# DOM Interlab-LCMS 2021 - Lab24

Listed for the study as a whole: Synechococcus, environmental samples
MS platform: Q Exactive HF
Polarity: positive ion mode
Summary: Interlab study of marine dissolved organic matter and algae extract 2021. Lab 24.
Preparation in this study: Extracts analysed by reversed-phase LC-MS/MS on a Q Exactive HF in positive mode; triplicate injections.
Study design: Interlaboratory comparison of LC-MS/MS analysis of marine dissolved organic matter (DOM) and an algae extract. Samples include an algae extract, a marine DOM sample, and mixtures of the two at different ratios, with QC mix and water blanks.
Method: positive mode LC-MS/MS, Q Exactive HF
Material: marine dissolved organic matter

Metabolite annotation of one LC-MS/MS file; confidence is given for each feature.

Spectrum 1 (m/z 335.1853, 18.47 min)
107.0857	17	C8H11+
119.0856	13	C9H11+
121.1012	13	C9H13+
133.1013	15	C10H13+
159.1169	13	C12H15+
173.0963	13	C12H13O+
173.1329	15	C13H17+
187.1118	14	C13H15O+
211.1482	13	C16H19+
215.1073	17	C14H15O2+
215.1440	13	C15H19O+
225.1272	13	C16H17O+
229.1224	16	C15H17O2+
229.1590	17	C16H21O+
243.1019	14
243.1386	19	C16H19O2+ (C3H8O3 lost)
257.1538	32	C17H21O2+ (C2H6O3 lost)
271.1699	18	C18H23O2+ (CH2O2 + H2O lost)
275.1280	15	C16H19O4+ (C3H8O lost)
275.1644	23	C17H23O3+ (C2H4O2 lost)
285.1490	16	C18H21O3+ (CH6O2 lost)
289.1801	16	C18H25O3+ (CH2O2 lost)
299.1642	15	C19H23O3+ (2 H2O lost)
303.1231	18
303.1591	35	C18H23O4+ (CH4O lost)
317.1744	37	C19H25O4+ (H2O lost)
317.2116	20
335.1837	100	precursor
Annotation?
Composition C19H27O5+; not identified further. (p = 1.00)

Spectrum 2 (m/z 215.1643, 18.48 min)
71.0492	4
73.0649	4	C4H9O+
81.0700	27	C6H9+
83.0856	12	C6H11+
95.0856	29	C7H11+
97.1013	9	C7H13+
102.0009	8
103.0040	3
105.0700	6	C8H9+
107.0856	12	C8H11+
119.0857	3
121.1013	5	C9H13+ (C3H10O3 lost)
123.1169	5	C9H15+ (C3H8O3 lost)
127.1119	4
137.1327	58	C10H17+ (C2H6O3 lost)
147.1170	29	C11H15+ (CH8O3 lost)
155.1431	9	C10H19O+ (C2H4O2 lost)
165.1276	8	C11H17O+ (CH6O2 lost)
169.1589	6	C11H21O+ (CH2O2 lost)
183.1381	6	C11H19O2+ (CH4O lost)
197.1539	3
201.1487	100	C11H21O3+ (CH2 lost)
What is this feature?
Likely formula C12H22O3 ([M+H]+, ion C12H23O3+). (p = 0.99)

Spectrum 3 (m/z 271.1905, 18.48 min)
81.0700	3
95.0493	12	C6H7O+
119.0857	3
133.1013	4	C10H13+
145.1013	3
161.1327	5	C12H17+
175.1484	4
179.1431	3
185.1327	4
203.1435	4	C14H19O+ (CH8O3 lost)
211.1695	3
221.1539	71	C14H21O2+ (CH6O2 lost)
239.1645	100	C14H23O3+ (CH4O lost)
253.1802	6	C15H25O3+ (H2O lost)
Best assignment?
Likely formula C15H26O4 ([M+H]+, ion C15H27O4+). (p = 0.99)

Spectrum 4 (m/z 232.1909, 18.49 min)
81.0700	8	C6H9+
83.0856	4	C6H11+
95.0856	8	C7H11+
107.0856	3
137.1327	21	C10H17+ (C2H9NO3 lost)
147.1170	12	C11H15+ (CH11NO3 lost)
155.1432	4	C10H19O+ (C2H7NO2 lost)
165.1276	4
183.1381	4	C11H19O2+ (CH7NO lost)
201.1487	100	C11H21O3+ (CH5N lost)
215.1644	10	C12H23O3+ (NH3 lost)
Identity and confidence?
Composition C12H26NO3+; not identified further. Class: Fatty Acyls. (p = 1.00)

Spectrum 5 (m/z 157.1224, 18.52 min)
55.0546	36	C4H7+
57.0702	7	C4H9+
67.0545	9	C5H7+ (C4H10O2 lost)
69.0337	7	C4H5O+ (C5H12O lost)
69.0700	84	C5H9+ (C4H8O2 lost)
71.0493	6	C4H7O+ (C5H10O lost)
79.0543	17	C6H7+ (C3H10O2 lost)
81.0700	33	C6H9+ (C3H8O2 lost)
83.0492	14	C5H7O+ (C4H10O lost)
83.0856	42	C6H11+ (C3H6O2 lost)
93.0700	36	C7H9+ (C2H8O2 lost)
95.0856	24	C7H11+ (C2H6O2 lost)
97.0649	43	C6H9O+ (C3H8O lost)
97.1013	100	C7H13+ (C2H4O2 lost)
99.0805	6	C6H11O+ (C3H6O lost)
107.0856	6	C8H11+ (CH6O2 lost)
111.0443	5
111.0806	38	C7H11O+ (C2H6O lost)
111.1169	31	C8H15+ (CH2O2 lost)
115.0757	5	C6H11O2+ (C3H6 lost)
121.1013	46	C9H13+ (2 H2O lost)
125.0963	39	C8H13O+ (CH4O lost)
129.0699	6
129.0914	6	C7H13O2+ (C2H4 lost)
139.0755	45
139.1119	72	C9H15O+ (H2O lost)
142.0779	8
157.1225	34	precursor
Identity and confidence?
Composition C9H17O2+; not identified further. Class: Lactones. (p = 1.00)

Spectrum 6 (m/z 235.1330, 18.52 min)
81.0700	15	C6H9+
93.0699	11	C7H9+
107.0856	10	C8H11+
113.0234	74	C5H5O3+
119.0856	10	C9H11+
121.1013	28	C9H13+
123.1169	95	C9H15+
125.0961	11	C8H13O+
126.0995	13
133.1013	14	C10H13+
147.1170	13	C11H15+ (C3H4O3 lost)
157.1013	14	C12H13+ (C2H6O3 lost)
159.1167	10	C12H15+ (C2H4O3 lost)
161.0962	20	C11H13O+ (C3H6O2 lost)
161.1326	13	C12H17+ (C2H2O3 lost)
167.1068	18	C10H15O2+ (C4H4O lost)
175.1119	38	C12H15O+ (C2H4O2 lost)
175.1485	12
179.1068	16	C11H15O2+ (C3H4O lost)
189.1275	16	C13H17O+ (CH2O2 lost)
189.1640	13
203.0834	30
203.1067	25	C13H15O2+ (CH4O lost)
204.1314	64
217.1225	38	C14H17O2+ (H2O lost)
217.1587	12
221.0938	12
235.1332	100	precursor
Which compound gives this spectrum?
Composition C14H19O3+; not identified further. (p = 1.00)

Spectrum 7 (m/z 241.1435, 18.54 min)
57.0702	12	C4H9+
69.0700	15	C5H9+
81.0700	5	C6H9+
85.0650	3
87.0806	60	C5H11O+
107.0857	3
109.0649	12	C7H9O+
111.0806	9	C7H11O+
121.1013	3
127.0755	7	C7H11O2+
135.1170	8	C10H15+
153.1276	16	C10H17O+ (C3H4O3 lost)
155.0704	35	C8H11O3+ (C5H10O lost)
163.1118	4	C11H15O+ (C2H6O3 lost)
173.0810	4	C8H13O4+ (C5H8 lost)
181.1225	100	C11H17O2+ (C2H4O2 lost)
191.1068	3
209.0601	5
209.1175	3
223.1695	8
241.1437	3	precursor
What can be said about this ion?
Ion formula probably C13H21O4+. (p = 0.83).
Structure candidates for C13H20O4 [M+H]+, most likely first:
  3,3-dimethyl-1,5-dioxacyclotridec-9-ene-6,13-dione, CC1(C)COC(=O)CCC=CCCC(=O)OC1: 0.10
  5,5-dimethyl-3,7-dioxabicyclo[7.2.2]tridecane-2,8-dione, CC1(C)COC(=O)C2CCC(CC2)C(=O)OC1: 0.04
  not listed: 0.86

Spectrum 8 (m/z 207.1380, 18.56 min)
81.0699	7	C6H9+
91.0544	7	C7H7+
93.0700	8	C7H9+
95.0856	10	C7H11+
105.0700	13	C8H9+
107.0856	10	C8H11+
109.0650	6	C7H9O+ (C6H10O lost)
109.1013	10	C8H13+ (C5H6O2 lost)
119.0857	26	C9H11+ (C4H8O2 lost)
121.1014	7	C9H13+ (C4H6O2 lost)
123.0806	10	C8H11O+ (C5H8O lost)
133.1013	23	C10H13+ (C3H6O2 lost)
147.0806	14	C10H11O+ (C3H8O lost)
147.1169	41	C11H15+ (C2H4O2 lost)
149.1326	22	C11H17+ (C2H2O2 lost)
151.0755	11	C9H11O2+ (C4H8 lost)
157.1014	6	C12H13+ (CH6O2 lost)
161.0963	6	C11H13O+ (C2H6O lost)
161.1326	53	C12H17+ (CH2O2 lost)
165.0912	9	C10H13O2+ (C3H6 lost)
165.1275	7	C11H17O+ (C2H2O lost)
175.0755	50
175.1118	35	C12H15O+ (CH4O lost)
179.1431	25	C12H19O+ (CO lost)
189.0913	6
189.1276	20	C13H17O+ (H2O lost)
189.1639	27
207.1381	100	precursor
Best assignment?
Composition C13H19O2+; not identified further. (p = 1.00)

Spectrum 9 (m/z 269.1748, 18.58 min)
57.0702	13	C4H9+
71.0857	15	C5H11+
95.0856	28	C7H11+
107.0856	15	C8H11+
109.1013	54	C8H13+
121.0649	14	C8H9O+
121.1013	23	C9H13+
123.1169	36	C9H15+
125.0597	14	C7H9O2+
139.0756	29	C8H11O2+
149.0963	13	C10H13O+
153.0912	25	C9H13O2+
163.1483	49	C12H19+
165.1640	48	C12H21+
167.0704	32	C9H11O3+
167.1067	15	C10H15O2+
173.1327	13	C13H17+ (C2H8O4 lost)
181.1586	13	C12H21O+ (C3H4O3 lost)
191.1430	16	C13H19O+ (C2H6O3 lost)
205.1587	29	C14H21O+ (CH2O2 + H2O lost)
209.1174	15	C12H17O3+ (C3H8O lost)
209.1539	74	C13H21O2+ (C2H4O2 lost)
219.1382	16	C14H19O2+ (CH6O2 lost)
223.1694	15	C14H23O2+ (CH2O2 lost)
233.1537	34	C15H21O2+ (2 H2O lost)
237.1488	18	C14H21O3+ (CH4O lost)
251.1643	54	C15H23O3+ (H2O lost)
269.1751	100	precursor
Best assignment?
Likely formula C15H24O4 ([M+H]+, ion C15H25O4+). (p = 0.80)

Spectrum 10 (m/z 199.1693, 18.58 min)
55.0546	21	C4H7+
57.0702	19	C4H9+
69.0700	100	C5H9+
71.0492	13	C4H7O+
81.0700	34	C6H9+
83.0856	69	C6H11+
93.0701	27	C7H9+
95.0856	27	C7H11+
97.0649	22	C6H9O+
97.1013	43	C7H13+
107.0856	45	C8H11+ (C4H12O2 lost)
109.1013	19	C8H13+ (C4H10O2 lost)
111.0805	26	C7H11O+ (C5H12O lost)
111.1169	90	C8H15+ (C4H8O2 lost)
121.1013	48	C9H13+ (C3H10O2 lost)
123.1169	20	C9H15+ (C3H8O2 lost)
125.0962	22	C8H13O+ (C4H10O lost)
135.1167	15	C10H15+ (C2H8O2 lost)
139.0756	21
139.1119	21	C9H15O+ (C3H8O lost)
149.1327	76	C11H17+ (CH6O2 lost)
153.1275	16	C10H17O+ (C2H6O lost)
163.1482	42	C12H19+ (2 H2O lost)
167.1069	32
167.1432	51	C11H19O+ (CH4O lost)
181.1225	16
181.1588	28	C12H21O+ (H2O lost)
199.1696	24	precursor
What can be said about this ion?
Likely formula C12H22O2 ([M+H]+, ion C12H23O2+). (p = 0.90)

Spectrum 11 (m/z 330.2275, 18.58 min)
93.0700	4	C7H9+
98.9843	32
107.0856	4	C8H11+
111.0805	6	C7H11O+
121.1012	4	C9H13+
123.0806	3
133.1013	3
135.0804	4
149.0597	6	C9H9O2+
151.1119	6	C10H15O+
153.0908	5	C9H13O2+
185.1326	5	C14H17+
193.1227	4
199.1477	9	C15H19+
203.1278	6	C10H19O4+
209.1326	4
217.1593	6	C15H21O+
217.2094	7
226.1803	9	C13H24NO2+
227.1432	6	C16H19O+
235.1696	32	C15H23O2+ (C2H9NO3 lost)
245.1538	18	C16H21O2+ (CH11NO3 lost)
253.1799	7	C15H25O3+ (C2H7NO2 lost)
263.1644	100	C16H23O3+ (CH9NO2 lost)
281.1750	91	C16H25O4+ (CH7NO lost)
295.1906	5	C17H27O4+ (H2O + NH3 lost)
299.1856	4	C16H27O5+ (CH5N lost)
313.2004	8	C17H29O5+ (NH3 lost)
Best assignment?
Likely formula C17H28O5 ([M+NH4]+, ion C17H32NO5+). (p = 0.98)

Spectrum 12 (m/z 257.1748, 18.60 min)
81.0699	8	C6H9+
95.0856	12	C7H11+
109.1015	6	C8H13+
119.0858	10	C9H11+
121.1013	8	C9H13+
123.0806	7	C8H11O+
133.1014	9	C10H13+
135.1167	5	C10H15+
137.1328	11	C10H17+
147.1171	19	C11H15+
151.1483	6	C11H19+
161.1326	49	C12H17+ (C2H8O4 lost)
165.0912	6
165.1274	8	C11H17O+ (C3H8O3 lost)
171.1172	10	C13H15+ (CH10O4 lost)
179.1432	54	C12H19O+ (C2H6O3 lost)
183.1382	10	C11H19O2+ (C3H6O2 lost)
189.1276	19	C13H17O+ (CH8O3 lost)
193.1224	11	C12H17O2+ (C2H8O2 lost)
197.0965	7
197.1324	9
197.1538	14	C12H21O2+ (C2H4O2 lost)
207.1382	100	C13H19O2+ (CH6O2 lost)
211.1695	7	C13H23O2+ (CH2O2 lost)
221.1537	5	C14H21O2+ (2 H2O lost)
225.1488	51	C13H21O3+ (CH4O lost)
239.1644	27	C14H23O3+ (H2O lost)
243.1594	50	C13H23O4+ (CH2 lost)
What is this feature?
Composition C14H25O4+; not identified further. (p = 1.00)

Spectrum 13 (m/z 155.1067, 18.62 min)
55.0546	9	C4H7+
57.0338	8	C3H5O+ (C6H10O lost)
57.0702	6	C4H9+ (C5H6O2 lost)
67.0544	33	C5H7+ (C4H8O2 lost)
69.0701	10	C5H9+ (C4H6O2 lost)
71.0493	13	C4H7O+ (C5H8O lost)
81.0700	51	C6H9+ (C3H6O2 lost)
83.0856	7	C6H11+ (C3H4O2 lost)
85.0649	13	C5H9O+ (C4H6O lost)
91.0545	5	C7H7+ (C2H8O2 lost)
93.0700	12	C7H9+ (C2H6O2 lost)
95.0493	12	C6H7O+ (C3H8O lost)
95.0856	84	C7H11+ (C2H4O2 lost)
97.0651	8	C6H9O+ (C3H6O lost)
97.1013	11	C7H13+ (C2H2O2 lost)
99.0441	5	C5H7O2+ (C4H8 lost)
99.0807	5	C6H11O+ (C3H4O lost)
109.0649	17	C7H9O+ (C2H6O lost)
109.1013	100	C8H13+ (CH2O2 lost)
111.0807	6	C7H11O+ (C2H4O lost)
113.0598	5	C6H9O2+ (C3H6 lost)
113.0961	5	C7H13O+ (C2H2O lost)
119.0857	16	C9H11+ (2 H2O lost)
127.0756	8	C7H11O2+ (C2H4 lost)
127.1118	11	C8H15O+ (CO lost)
137.0963	35	C9H13O+ (H2O lost)
137.1326	26
155.1068	30	precursor
Which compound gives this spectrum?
Likely formula C9H14O2 ([M+H]+, ion C9H15O2+). (p = 0.82).
Structure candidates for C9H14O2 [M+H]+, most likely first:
  5-pent-1-enyloxolan-2-one, CCCC=CC1CCC(=O)O1: 0.18
  not listed: 0.82

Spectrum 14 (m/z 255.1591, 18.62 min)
81.0700	21	C6H9+
95.0856	25	C7H11+
107.0856	23	C8H11+
109.1014	26	C8H13+
121.1012	32	C9H13+
135.1170	33	C10H15+
139.0754	19	C8H11O2+
145.1014	17	C11H13+
149.1328	26	C11H17+
153.1276	100	C10H17O+
159.1171	32	C12H15+ (C2H8O4 lost)
163.1118	34	C11H15O+ (C3H8O3 lost)
177.1276	66	C12H17O+ (C2H6O3 lost)
177.1642	18	C13H21+ (CH2O4 lost)
181.0862	19	C10H13O3+ (C4H10O lost)
181.1225	19	C11H17O2+ (C3H6O2 lost)
191.1797	27
195.0807	25
195.1016	17	C11H15O3+ (C3H8O lost)
195.1383	32	C12H19O2+ (C2H4O2 lost)
205.1226	87	C13H17O2+ (CH6O2 lost)
219.1742	24
223.0757	18
223.1331	88	C13H19O3+ (CH4O lost)
237.1487	23	C14H21O3+ (H2O lost)
237.1852	53
241.1437	98	C13H21O4+ (CH2 lost)
255.1594	30	precursor
Annotation?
Composition C14H23O4+; not identified further. (p = 1.00)

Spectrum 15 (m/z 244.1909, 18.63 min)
72.0445	34
83.0856	11	C6H11+
85.0285	8	C4H5O2+
95.0856	18	C7H11+
107.0856	8	C8H11+
109.1013	16	C8H13+
111.0806	7	C7H11O+
121.1012	7	C9H13+
124.1204	8
135.1168	19	C10H15+
142.1593	10
148.1202	9
149.1327	30	C11H17+ (C2H9NO3 lost)
153.1276	69	C10H17O+ (C3H9NO2 lost)
167.1432	7	C11H19O+ (C2H7NO2 lost)
170.1541	50	C10H20NO+ (C3H6O2 lost)
176.1155	7
177.1277	28	C12H17O+ (CH9NO2 lost)
194.1259	7
195.1382	50	C12H19O2+ (CH7NO lost)
208.1420	7
209.1537	11	C13H21O2+ (H2O + NH3 lost)
212.1647	100	C12H22NO2+ (CH4O lost)
213.1488	7	C12H21O3+ (CH5N lost)
216.1960	19	C12H26NO2+ (CO lost)
227.0832	7
227.1643	12	C13H23O3+ (NH3 lost)
244.1911	8	precursor
What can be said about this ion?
Composition C13H26NO3+; not identified further. (p = 0.99)

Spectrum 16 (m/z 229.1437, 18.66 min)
81.0699	14	C6H9+
83.0856	14	C6H11+
93.0701	9	C7H9+
95.0856	42	C7H11+
97.1012	12	C7H13+
109.1013	56	C8H13+
119.0856	29	C9H11+
123.0806	14	C8H11O+
123.1170	14	C9H15+
133.1012	14	C10H13+ (C2H8O4 lost)
137.0963	83	C9H13O+ (C3H8O3 lost)
141.0910	10	C8H13O2+ (C4H8O2 lost)
147.1170	9	C11H15+ (CH6O4 lost)
151.1118	17	C10H15O+ (C2H6O3 lost)
151.1484	22	C11H19+ (CH2O4 lost)
165.0912	100	C10H13O2+ (C2H8O2 lost)
169.1013	12
169.1226	33	C10H17O2+ (C2H4O2 lost)
179.1070	11	C11H15O2+ (CH6O2 lost)
183.1169	15
187.1121	9
197.0599	49
197.1174	23	C11H17O3+ (CH4O lost)
201.1277	11
211.1120	12
211.1694	11
215.1281	21	C11H19O4+ (CH2 lost)
229.1440	19	precursor
What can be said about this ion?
Likely formula C12H20O4 ([M+H]+, ion C12H21O4+). (p = 0.95)

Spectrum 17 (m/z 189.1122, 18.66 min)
69.0700	40	C5H9+
83.0856	58	C6H11+
95.0857	23	C7H11+ (C2H6O4 lost)
97.0649	19	C6H9O+ (C3H8O3 lost)
97.1012	22	C7H13+ (C2H4O4 lost)
105.0700	24	C8H9+ (CH8O4 lost)
107.0857	25	C8H11+ (CH6O4 lost)
111.0805	100	C7H11O+ (C2H6O3 lost)
119.0856	56
125.0963	36	C8H13O+ (CH2O2 + H2O lost)
129.0911	31	C7H13O2+ (C2H4O2 lost)
133.0650	16
133.1013	40
139.0756	19	C8H11O2+ (CH6O2 lost)
143.0704	91	C7H11O3+ (C2H6O lost)
143.0855	28
145.1014	42
147.0807	24
147.1170	55
156.0934	29
157.0861	31	C8H13O3+ (CH4O lost)
159.1171	15
161.0962	39
161.1328	25
171.0806	20
171.1170	88
175.0966	27	C8H15O4+ (CH2 lost)
189.1129	56	precursor
Which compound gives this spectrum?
Likely formula C9H16O4 ([M+H]+, ion C9H17O4+). (p = 0.92)

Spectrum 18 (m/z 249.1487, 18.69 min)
59.0495	4	C3H7O+
93.0699	5	C7H9+
107.0855	5	C8H11+
119.0856	6	C9H11+
129.0698	5	C10H9+
133.1015	5	C10H13+
137.0601	4	C8H9O2+
143.0858	8	C11H11+
145.1012	6	C11H13+
147.0807	6	C10H11O+
147.1171	5	C11H15+
157.1010	4	C12H13+ (C3H8O3 lost)
161.0963	6	C11H13O+ (C4H8O2 lost)
161.1325	6	C12H17+ (C3H4O3 lost)
165.1276	6	C11H17O+ (C4H4O2 lost)
171.1169	37	C13H15+ (C2H6O3 lost)
173.1327	6	C13H17+ (C2H4O3 lost)
175.0756	9	C11H11O2+ (C4H10O lost)
175.1119	6	C12H15O+ (C3H6O2 lost)
189.0914	12	C12H13O2+ (C3H8O lost)
189.1276	16	C13H17O+ (C2H4O2 lost)
199.1120	10	C14H15O+ (CH6O2 lost)
203.1794	5
217.0873	6
217.1226	62	C14H17O2+ (CH4O lost)
231.1384	10	C15H19O2+ (H2O lost)
231.1745	6
249.1488	100	precursor
Best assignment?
Composition C15H21O3+; not identified further. (p = 1.00)

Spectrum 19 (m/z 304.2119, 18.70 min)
125.0598	6	C7H9O2+
135.1170	3
145.1013	4
153.1276	23	C10H17O+
159.1172	3
177.1276	12	C12H17O+
187.1118	5	C13H15O+
195.1384	8	C12H19O2+
205.1225	27	C13H17O2+ (C2H13NO3 lost)
209.1533	5	C13H21O2+ (C2H9NO3 lost)
219.2184	5
223.1331	34	C13H19O3+ (C2H11NO2 lost)
227.1643	6	C13H23O3+ (C2H7NO2 lost)
241.1436	100	C13H21O4+ (C2H9NO lost)
255.1593	58	C14H23O4+ (CH7NO lost)
287.1850	3
Identity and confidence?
Composition C15H30NO5+; not identified further. (p = 1.00)

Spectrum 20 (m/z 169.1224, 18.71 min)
55.0546	14	C4H7+
57.0338	19	C3H5O+
57.0702	9	C4H9+
67.0544	19	C5H7+
69.0700	20	C5H9+
71.0492	20	C4H7O+ (C6H10O lost)
71.0856	16	C5H11+ (C5H6O2 lost)
81.0699	66	C6H9+ (C4H8O2 lost)
85.0648	18	C5H9O+ (C5H8O lost)
93.0700	21	C7H9+ (C3H8O2 lost)
95.0492	11	C6H7O+ (C4H10O lost)
95.0856	29	C7H11+ (C3H6O2 lost)
97.1012	20	C7H13+ (C3H4O2 lost)
99.0442	20	C5H7O2+ (C5H10 lost)
99.0805	22	C6H11O+ (C4H6O lost)
105.0700	8	C8H9+ (C2H8O2 lost)
107.0856	69	C8H11+ (C2H6O2 lost)
109.0649	37	C7H9O+ (C3H8O lost)
109.1013	94	C8H13+ (C2H4O2 lost)
113.0599	10	C6H9O2+ (C4H8 lost)
123.0805	15	C8H11O+ (C2H6O lost)
123.1169	75	C9H15+ (CH2O2 lost)
127.0755	7	C7H11O2+ (C3H6 lost)
133.1013	22	C10H13+ (2 H2O lost)
141.1275	100	C9H17O+ (CO lost)
151.0755	8
151.1119	46	C10H15O+ (H2O lost)
169.1224	44	precursor
Which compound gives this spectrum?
Composition C10H17O2+; not identified further. (p = 1.00) May be an in-source fragment of 16.
